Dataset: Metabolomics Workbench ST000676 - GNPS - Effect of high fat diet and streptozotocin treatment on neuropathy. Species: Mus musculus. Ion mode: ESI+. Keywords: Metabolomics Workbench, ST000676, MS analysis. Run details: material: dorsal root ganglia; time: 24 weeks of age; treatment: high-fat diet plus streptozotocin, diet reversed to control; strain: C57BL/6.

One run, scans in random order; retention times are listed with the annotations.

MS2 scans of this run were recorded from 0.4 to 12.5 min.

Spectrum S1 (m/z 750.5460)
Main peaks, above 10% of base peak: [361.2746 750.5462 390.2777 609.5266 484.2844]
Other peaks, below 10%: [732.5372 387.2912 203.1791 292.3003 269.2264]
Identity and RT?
C43H77NO7P+; most likely C43H76NO7P as [M+H]+. No structure assigned. Likely class: Glycerophospholipids. Retention time: 407 s.

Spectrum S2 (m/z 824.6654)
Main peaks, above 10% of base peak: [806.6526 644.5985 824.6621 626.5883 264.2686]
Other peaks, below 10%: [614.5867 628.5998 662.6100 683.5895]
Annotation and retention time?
C48H90NO9+; most likely C48H89NO9 as [M+H]+. No structure assigned. Likely class: Sphingolipids. Retention time: 441 s.

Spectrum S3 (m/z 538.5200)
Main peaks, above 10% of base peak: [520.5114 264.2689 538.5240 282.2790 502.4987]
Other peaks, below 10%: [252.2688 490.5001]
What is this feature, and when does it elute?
Head-group and chain ions give ceramide: Cer 18:1;O2/16:0, C34H67NO3, [M+H]+. Retention time: 409 s.

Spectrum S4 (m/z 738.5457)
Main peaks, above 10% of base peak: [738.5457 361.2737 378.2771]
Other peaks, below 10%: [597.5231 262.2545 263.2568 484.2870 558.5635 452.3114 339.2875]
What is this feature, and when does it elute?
C42H77NO7P+; most likely C42H76NO7P as [M+H]+. No structure assigned. Likely class: Glycerophospholipids. Retention time: 415 s.

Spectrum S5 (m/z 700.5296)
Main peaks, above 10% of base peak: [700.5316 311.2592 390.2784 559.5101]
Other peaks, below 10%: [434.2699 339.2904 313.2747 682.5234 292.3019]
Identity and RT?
C39H75NO7P+; most likely C39H74NO7P as [M+H]+. No structure assigned. Likely class: Glycerophospholipids. Retention time: 399 s.

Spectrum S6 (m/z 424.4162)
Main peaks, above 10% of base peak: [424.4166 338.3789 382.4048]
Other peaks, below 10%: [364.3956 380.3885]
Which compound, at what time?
Tentative composition C27H54NO2+. Retention time: 429 s.

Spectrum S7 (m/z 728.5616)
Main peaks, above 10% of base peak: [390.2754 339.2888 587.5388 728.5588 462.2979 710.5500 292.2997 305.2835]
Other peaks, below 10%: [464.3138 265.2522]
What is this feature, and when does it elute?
Ion formula C41H79NO7P+; adduct and structure open. Likely class: Glycerophospholipids. Retention time: 432 s.

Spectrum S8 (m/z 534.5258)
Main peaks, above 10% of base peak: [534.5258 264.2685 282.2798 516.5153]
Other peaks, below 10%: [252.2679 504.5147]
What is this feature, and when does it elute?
Ion formula C35H68NO2+; adduct and structure open. Likely class: Sphingolipids. Retention time: 424 s.

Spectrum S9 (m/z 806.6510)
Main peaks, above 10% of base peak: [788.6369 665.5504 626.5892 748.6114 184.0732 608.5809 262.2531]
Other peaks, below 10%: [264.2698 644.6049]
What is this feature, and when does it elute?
C48H88NO8+; most likely C48H87NO8 as [M+H]+. No structure assigned. Likely class: Sphingolipids. Retention time: 429 s.

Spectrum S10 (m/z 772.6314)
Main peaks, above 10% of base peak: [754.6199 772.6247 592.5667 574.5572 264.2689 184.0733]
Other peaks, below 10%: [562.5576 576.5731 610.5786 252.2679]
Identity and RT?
[M+H]+ of HexCer 38:1;O3, C44H85NO9. Retention time: 433 s.

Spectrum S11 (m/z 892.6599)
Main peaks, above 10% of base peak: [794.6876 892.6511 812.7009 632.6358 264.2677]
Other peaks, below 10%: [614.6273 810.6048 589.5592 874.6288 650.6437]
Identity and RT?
C48H94NO11S+; most likely C48H93NO11S as [M+H]+. No structure assigned. Likely class: Sphingolipids. Retention time: 439 s.

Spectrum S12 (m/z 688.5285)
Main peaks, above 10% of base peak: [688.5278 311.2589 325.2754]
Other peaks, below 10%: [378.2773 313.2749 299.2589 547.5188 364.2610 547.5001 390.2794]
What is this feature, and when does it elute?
C38H75NO7P+; most likely C38H74NO7P as [M+H]+. No structure assigned. Likely class: Glycerophospholipids. Retention time: 414 s.

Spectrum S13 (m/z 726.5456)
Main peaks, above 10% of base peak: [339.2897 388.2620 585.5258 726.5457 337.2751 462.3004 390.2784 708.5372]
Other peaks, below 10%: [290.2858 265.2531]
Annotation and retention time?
C41H77NO7P+; most likely C41H76NO7P as [M+H]+. No structure assigned. Likely class: Glycerophospholipids. Retention time: 409 s.

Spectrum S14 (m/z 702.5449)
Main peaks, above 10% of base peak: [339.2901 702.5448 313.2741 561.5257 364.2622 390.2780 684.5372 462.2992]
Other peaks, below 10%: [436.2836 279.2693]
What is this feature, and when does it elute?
C39H77NO7P+; most likely C39H76NO7P as [M+H]+. No structure assigned. Likely class: Glycerophospholipids. Retention time: 425 s.

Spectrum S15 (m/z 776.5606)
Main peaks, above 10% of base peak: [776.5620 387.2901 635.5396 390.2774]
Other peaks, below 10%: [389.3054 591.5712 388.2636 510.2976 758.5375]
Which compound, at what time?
C45H79NO7P+; most likely C45H78NO7P as [M+H]+. No structure assigned. Likely class: Glycerophospholipids. Retention time: 410 s.

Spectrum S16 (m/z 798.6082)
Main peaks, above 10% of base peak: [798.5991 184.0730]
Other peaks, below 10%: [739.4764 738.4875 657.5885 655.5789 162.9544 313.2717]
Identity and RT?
Ion formula C45H85NO8P+; adduct and structure open. Likely class: Glycerophospholipids. Retention time: 400 s.

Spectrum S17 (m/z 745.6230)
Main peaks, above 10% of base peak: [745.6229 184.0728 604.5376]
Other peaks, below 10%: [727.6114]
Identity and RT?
Fragments are those of a sphingomyelin. Mass fits SM 37:1;O2, C42H85N2O6P, as [M+H]+. Retention time: 409 s.

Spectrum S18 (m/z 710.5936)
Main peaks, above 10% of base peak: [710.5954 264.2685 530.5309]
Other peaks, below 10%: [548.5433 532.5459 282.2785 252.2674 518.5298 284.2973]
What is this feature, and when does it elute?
Ion formula C42H80NO7+; adduct and structure open. Likely class: Sphingolipids. Retention time: 407 s.

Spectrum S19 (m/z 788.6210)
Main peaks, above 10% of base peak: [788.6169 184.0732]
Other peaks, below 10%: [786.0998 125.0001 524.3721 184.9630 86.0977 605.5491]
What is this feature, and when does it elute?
Level 3: PC 36:1 | C44H86NO8P | [M+H]+. Retention time: 435 s.

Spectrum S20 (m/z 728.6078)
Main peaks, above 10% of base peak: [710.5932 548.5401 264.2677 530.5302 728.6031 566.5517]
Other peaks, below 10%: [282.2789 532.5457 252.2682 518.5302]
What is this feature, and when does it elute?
C42H82NO8+; most likely C42H81NO8 as [M+H]+. No structure assigned. Likely class: Sphingolipids. Retention time: 405 s.

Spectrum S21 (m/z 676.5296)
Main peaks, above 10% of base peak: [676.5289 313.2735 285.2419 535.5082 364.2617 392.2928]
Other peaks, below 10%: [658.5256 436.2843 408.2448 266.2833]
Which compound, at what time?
C37H75NO7P+; most likely C37H74NO7P as [M+H]+. No structure assigned. Likely class: Glycerophospholipids. Retention time: 425 s.

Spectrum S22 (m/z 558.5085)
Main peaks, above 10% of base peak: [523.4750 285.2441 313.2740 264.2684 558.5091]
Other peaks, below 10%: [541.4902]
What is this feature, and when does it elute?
Formula only (level 4): ion C33H68NO5+; adduct uncertain. Retention time: 442 s.

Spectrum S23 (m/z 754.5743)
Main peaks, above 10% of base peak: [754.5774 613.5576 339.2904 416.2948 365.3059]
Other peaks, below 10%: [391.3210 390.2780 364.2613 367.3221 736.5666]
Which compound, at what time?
[M+H]+ of PE O-38:4, C43H80NO7P. Retention time: 443 s.

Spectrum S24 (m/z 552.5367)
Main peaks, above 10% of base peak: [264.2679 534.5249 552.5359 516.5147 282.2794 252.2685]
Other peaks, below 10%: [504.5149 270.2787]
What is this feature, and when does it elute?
Level 3: Cer 18:1;O2/17:0 | C35H69NO3 | [M+H]+. Double-bond positions are not determined. Retention time: 425 s.

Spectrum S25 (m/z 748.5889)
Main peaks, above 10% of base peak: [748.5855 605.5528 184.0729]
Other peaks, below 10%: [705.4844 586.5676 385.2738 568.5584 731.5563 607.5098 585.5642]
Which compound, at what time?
Fragments are those of a phosphatidylcholine. Mass fits PC 33:0, C41H82NO8P, as [M+H]+. Retention time: 410 s.

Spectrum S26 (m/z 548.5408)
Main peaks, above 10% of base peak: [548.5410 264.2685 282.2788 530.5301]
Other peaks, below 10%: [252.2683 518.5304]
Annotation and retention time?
Ion formula C36H70NO2+; adduct and structure open. Likely class: Sphingolipids. Retention time: 445 s.

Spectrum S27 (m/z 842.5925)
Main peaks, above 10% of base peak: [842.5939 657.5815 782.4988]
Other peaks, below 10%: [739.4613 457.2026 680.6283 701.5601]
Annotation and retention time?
Lipid: PS 40:3 (C46H84NO10P, [M+H]+). Retention time: 413 s.

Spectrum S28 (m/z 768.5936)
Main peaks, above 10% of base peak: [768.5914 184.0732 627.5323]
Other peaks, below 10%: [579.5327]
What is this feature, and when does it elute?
Lipid: PC O-36:4 (C44H82NO7P, [M+H]+). Retention time: 397 s.

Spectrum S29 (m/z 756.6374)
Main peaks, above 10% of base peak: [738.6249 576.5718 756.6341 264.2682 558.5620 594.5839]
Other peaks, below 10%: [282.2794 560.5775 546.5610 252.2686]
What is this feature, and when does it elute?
C44H86NO8+; most likely C44H85NO8 as [M+H]+. No structure assigned. Likely class: Sphingolipids. Retention time: 440 s.

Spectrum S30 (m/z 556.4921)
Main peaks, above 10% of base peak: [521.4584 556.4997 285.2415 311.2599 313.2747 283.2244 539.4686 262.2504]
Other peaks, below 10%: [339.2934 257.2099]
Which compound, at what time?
Fragments are those of a diacylglycerol. Mass fits DG 30:1, C33H62O5, as [M+NH4]+. Retention time: 414 s.

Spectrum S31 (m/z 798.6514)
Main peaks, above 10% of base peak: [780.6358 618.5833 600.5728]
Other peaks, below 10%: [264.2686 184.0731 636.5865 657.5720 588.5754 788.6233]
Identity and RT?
C46H88NO9+; most likely C46H87NO9 as [M+H]+. No structure assigned. Likely class: Sphingolipids. Retention time: 435 s.
